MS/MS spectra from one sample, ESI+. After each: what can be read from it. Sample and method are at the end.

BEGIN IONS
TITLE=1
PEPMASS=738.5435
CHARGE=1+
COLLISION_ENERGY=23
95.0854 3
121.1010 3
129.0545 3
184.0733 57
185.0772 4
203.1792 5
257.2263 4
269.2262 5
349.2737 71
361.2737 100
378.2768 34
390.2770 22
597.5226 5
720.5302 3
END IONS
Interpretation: [M+H]+ of PC O-34:5, C42H76NO7P (rule-based lipid annotation). Observed at 455 s.
Peaks:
- 597.5226 C40H69O3+
- 390.2770 C20H41NO4P+
- 378.2768 C19H41NO4P+
- 361.2737 C23H37O3+
- 349.2737 C22H37O3+
- 269.2262 C20H29+
- 257.2263 C19H29+
- 203.1792 C15H23+
- 184.0733 C5H15NO4P+

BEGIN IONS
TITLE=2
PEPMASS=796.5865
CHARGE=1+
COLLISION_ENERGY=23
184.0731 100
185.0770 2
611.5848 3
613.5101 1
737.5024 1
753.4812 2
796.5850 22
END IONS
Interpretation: Composition C45H83NO8P+; not identified further. Likely class: Glycerophospholipids. Observed at 453 s.
Peaks:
- 796.5850 precursor
- 184.0731 C5H15NO4P+

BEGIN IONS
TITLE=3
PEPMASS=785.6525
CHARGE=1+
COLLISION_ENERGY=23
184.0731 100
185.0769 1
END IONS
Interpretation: Lipid SM 40:2;O2 (C45H89N2O6P, [M+H]+); chains and positions are not fixed. Observed at 469 s.
Peaks:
- 184.0731 C5H15NO4P+

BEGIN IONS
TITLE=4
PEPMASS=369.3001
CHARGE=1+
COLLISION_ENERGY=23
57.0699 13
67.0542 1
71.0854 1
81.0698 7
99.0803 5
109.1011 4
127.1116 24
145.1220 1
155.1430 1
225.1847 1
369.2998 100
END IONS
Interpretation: Composition C22H41O4+; not identified further. Likely class: Fatty Acyls. Observed at 475 s.
Peaks:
- 369.2998 precursor
- 225.1847 C14H25O2+
- 155.1430 C10H19O+
- 145.1220 C8H17O2+
- 127.1116 C8H15O+
- 109.1011 C8H13+
- 99.0803 C6H11O+
- 81.0698 C6H9+
- 71.0854 C5H11+
- 67.0542 C5H7+
- 57.0699 C4H9+

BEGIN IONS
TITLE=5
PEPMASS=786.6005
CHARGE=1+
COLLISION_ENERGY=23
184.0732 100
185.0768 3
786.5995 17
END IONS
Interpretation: Composition C44H85NO8P+; not identified further. Likely class: Glycerophospholipids. Observed at 473 s.
Peaks:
- 786.5995 precursor
- 184.0732 C5H15NO4P+

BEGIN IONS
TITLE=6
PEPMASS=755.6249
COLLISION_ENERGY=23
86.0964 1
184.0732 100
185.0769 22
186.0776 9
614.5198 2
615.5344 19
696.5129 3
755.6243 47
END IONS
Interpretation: Unassigned. Observed at 456 s.

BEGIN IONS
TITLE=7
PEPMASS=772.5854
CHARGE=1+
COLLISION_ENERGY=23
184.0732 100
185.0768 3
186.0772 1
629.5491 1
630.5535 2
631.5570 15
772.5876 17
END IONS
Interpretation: Composition C43H83NO8P+; not identified further. Observed at 470 s.
Peaks:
- 772.5876 precursor
- 184.0732 C5H15NO4P+

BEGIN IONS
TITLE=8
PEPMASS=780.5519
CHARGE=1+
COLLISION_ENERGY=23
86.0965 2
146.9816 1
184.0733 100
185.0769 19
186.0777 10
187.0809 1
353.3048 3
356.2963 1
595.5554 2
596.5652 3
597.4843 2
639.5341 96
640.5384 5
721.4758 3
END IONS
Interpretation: Composition C42H80NNaO8P+; not identified further. Likely class: Glycerophospholipids. Another ion of the same compound would help confirm this. Observed at 452 s.

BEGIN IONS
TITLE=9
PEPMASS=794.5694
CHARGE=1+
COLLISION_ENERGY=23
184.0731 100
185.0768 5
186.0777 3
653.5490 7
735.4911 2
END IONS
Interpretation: Composition C45H81NO8P+; not identified further. Likely class: Glycerophospholipids. Observed at 460 s.
Peaks:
- 653.5490 C43H73O4+
- 184.0731 C5H15NO4P+

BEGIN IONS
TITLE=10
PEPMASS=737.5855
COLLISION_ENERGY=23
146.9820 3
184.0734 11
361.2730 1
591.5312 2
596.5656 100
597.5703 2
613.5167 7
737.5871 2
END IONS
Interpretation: No confident match or formula. Observed at 466 s.

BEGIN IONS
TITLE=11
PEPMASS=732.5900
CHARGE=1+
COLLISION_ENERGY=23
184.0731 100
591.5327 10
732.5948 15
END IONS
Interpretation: Lipid PC O-33:1 (C41H82NO7P, [M+H]+); chains and positions are not fixed. Observed at 476 s.
Peaks:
- 732.5948 precursor
- 184.0731 C5H15NO4P+

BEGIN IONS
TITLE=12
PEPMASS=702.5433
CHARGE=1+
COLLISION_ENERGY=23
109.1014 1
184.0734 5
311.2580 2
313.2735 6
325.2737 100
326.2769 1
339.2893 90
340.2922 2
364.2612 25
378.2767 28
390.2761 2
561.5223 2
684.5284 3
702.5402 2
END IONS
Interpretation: Likely formula C39H76NO7P ([M+H]+, ion C39H77NO7P+). Likely class: Glycerophospholipids. Observed at 460 s.
Peaks:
- 702.5402 precursor
- 378.2767 C19H41NO4P+
- 364.2612 C18H39NO4P+
- 339.2893 C21H39O3+
- 325.2737 C20H37O3+
- 313.2735 C19H37O3+
- 184.0734 C5H15NO4P+

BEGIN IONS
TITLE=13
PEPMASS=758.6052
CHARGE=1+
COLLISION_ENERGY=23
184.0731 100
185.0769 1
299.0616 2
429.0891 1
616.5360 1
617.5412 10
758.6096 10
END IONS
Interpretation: Likely formula C43H84NO7P ([M+H]+, ion C43H85NO7P+). Likely class: Glycerophospholipids. Observed at 461 s.
Peaks:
- 758.6096 precursor
- 184.0731 C5H15NO4P+

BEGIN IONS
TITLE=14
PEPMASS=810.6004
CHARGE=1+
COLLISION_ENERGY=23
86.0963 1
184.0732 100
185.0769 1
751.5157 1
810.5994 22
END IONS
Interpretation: Lipid PC 38:4 (C46H84NO8P, [M+H]+); chains and positions are not fixed. Observed at 467 s.
Peaks:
- 810.5994 precursor
- 184.0732 C5H15NO4P+

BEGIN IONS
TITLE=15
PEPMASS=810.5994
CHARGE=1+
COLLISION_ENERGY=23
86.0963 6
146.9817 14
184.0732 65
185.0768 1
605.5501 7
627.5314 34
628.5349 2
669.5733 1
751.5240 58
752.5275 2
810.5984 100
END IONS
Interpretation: Composition C44H86NNaO8P+; not identified further. Observed at 478 s.
Peaks:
- 810.5984 precursor
- 751.5240 C41H77NaO8P+ (C3H9N lost)
- 627.5314 C39H72NaO4+
- 605.5501 C39H73O4+
- 146.9817 C2H5NaO4P+
- 86.0963 C5H12N+

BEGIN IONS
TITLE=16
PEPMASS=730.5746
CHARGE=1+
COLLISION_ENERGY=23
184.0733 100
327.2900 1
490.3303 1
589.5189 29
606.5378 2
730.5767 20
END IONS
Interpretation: Composition C41H81NO7P+; not identified further. Likely class: Glycerophospholipids. Observed at 452 s.
Peaks:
- 730.5767 precursor
- 589.5189 C38H69O4+
- 184.0733 C5H15NO4P+

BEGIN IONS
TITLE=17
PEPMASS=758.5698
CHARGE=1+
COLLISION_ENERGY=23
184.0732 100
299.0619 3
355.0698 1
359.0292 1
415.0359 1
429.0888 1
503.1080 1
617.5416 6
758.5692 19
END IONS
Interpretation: PC 34:2, C42H80NO8P, [M+H]+; phosphatidylcholine by its class-specific fragments. Observed at 454 s.
Peaks:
- 758.5692 precursor
- 184.0732 C5H15NO4P+

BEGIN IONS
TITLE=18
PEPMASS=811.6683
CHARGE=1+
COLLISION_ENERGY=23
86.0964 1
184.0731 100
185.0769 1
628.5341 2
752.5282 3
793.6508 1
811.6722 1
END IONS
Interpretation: Lipid: SM 42:3;O2 (C47H91N2O6P, [M+H]+). Observed at 476 s.
Peaks:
- 811.6722 precursor
- 184.0731 C5H15NO4P+

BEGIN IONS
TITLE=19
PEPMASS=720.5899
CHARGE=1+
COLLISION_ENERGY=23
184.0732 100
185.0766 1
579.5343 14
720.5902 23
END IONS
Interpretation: Likely formula C40H82NO7P ([M+H]+, ion C40H83NO7P+). Likely class: Glycerophospholipids. Observed at 473 s.
Peaks:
- 720.5902 precursor
- 579.5343 C37H71O4+
- 184.0732 C5H15NO4P+

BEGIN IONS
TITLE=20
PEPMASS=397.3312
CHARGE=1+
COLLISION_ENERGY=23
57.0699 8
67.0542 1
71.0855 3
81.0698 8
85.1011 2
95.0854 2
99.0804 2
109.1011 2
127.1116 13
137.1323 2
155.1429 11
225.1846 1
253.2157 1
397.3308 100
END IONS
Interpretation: Composition C24H45O4+; not identified further. Likely class: Fatty Acyls. Possibly formed in the source. Observed at 472 s.
Peaks:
- 397.3308 precursor
- 253.2157 C16H29O2+
- 225.1846 C14H25O2+
- 155.1429 C10H19O+
- 137.1323 C10H17+
- 127.1116 C8H15O+
- 109.1011 C8H13+
- 99.0804 C6H11O+
- 95.0854 C7H11+
- 85.1011 C6H13+
- 81.0698 C6H9+
- 71.0855 C5H11+
- 67.0542 C5H7+
- 57.0699 C4H9+

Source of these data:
Sample origin: Homo sapiens
MS platform: Thermo Orbitrap Exploris 240
Preparation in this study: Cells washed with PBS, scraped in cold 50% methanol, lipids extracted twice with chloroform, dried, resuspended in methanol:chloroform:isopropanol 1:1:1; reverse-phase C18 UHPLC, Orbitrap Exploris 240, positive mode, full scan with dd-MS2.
Sample metadata: material: cultured fibroblast cells; strain: HFF-hTERT fibroblasts; time: 72 hours post infection; treatment: HCMV infection (TB40/E-GFP)
Project: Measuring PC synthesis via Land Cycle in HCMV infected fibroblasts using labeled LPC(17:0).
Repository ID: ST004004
